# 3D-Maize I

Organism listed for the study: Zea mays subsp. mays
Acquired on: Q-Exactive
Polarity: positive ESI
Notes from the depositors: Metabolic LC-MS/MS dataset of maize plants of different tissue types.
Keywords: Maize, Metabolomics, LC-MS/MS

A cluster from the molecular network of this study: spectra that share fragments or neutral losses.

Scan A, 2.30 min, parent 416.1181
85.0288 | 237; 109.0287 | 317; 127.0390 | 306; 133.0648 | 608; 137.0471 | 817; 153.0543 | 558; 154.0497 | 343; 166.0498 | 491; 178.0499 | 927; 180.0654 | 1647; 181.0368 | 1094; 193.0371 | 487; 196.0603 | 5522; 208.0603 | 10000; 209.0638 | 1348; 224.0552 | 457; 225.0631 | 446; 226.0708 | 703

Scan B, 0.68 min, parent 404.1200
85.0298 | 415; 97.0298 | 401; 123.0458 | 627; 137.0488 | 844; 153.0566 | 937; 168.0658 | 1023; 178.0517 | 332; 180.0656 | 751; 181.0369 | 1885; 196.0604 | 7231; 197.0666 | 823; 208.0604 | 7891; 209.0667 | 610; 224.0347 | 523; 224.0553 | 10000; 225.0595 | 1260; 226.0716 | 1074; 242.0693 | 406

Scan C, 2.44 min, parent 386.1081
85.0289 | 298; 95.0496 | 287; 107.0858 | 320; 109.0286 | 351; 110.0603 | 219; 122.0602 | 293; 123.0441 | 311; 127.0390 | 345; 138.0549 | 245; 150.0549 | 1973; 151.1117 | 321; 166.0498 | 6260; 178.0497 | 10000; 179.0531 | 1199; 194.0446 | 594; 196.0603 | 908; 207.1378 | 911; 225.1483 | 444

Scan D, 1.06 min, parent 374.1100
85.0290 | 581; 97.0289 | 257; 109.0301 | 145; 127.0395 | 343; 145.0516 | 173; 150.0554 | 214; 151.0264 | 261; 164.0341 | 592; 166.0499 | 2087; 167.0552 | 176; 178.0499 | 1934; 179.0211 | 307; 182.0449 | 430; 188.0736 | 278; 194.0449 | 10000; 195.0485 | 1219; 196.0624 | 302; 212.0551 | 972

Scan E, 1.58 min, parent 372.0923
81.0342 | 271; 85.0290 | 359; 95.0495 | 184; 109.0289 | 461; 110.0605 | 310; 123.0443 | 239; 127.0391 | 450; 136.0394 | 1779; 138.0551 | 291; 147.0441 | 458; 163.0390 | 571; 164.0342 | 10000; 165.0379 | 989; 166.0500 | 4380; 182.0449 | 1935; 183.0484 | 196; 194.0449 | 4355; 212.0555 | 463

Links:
D to B: +30.0100, +CH2O
B to A: +11.9981, +C
C to A: +30.0100, +CH2O
E to C: +14.0158, +CH2

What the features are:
D: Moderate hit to DIMBOA + O-Hex, COc1ccc2c(c1)OC(OC1OC(CO)C(O)C(O)C1O)C(=O)N2O; C15H19NO10 as [M+H]+. The formula is firmer than the structure. (Organic oxygen compounds / Organooxygen compounds)
B: Likely formula C16H21NO11 ([M+H]+, ion C16H22NO11+). Confidence 0.94.
A: Fragment formulas: 208.0603 C10H10NO4+, 196.0603 C9H10NO4+, 180.0654 C9H10NO3+. Tentative composition C17H22NO11+. Confidence 0.70.
C: The ion is C16H20NO10+.
E: Main product ions: 194.0449 C9H8NO4+, 182.0449 C8H8NO4+, 166.0500 C8H8NO3+, 164.0342 C8H6NO3+, 163.0390 C9H7O3+, 136.0394 C7H6NO2+. Tentative composition C15H18NO10+. Confidence 0.51.
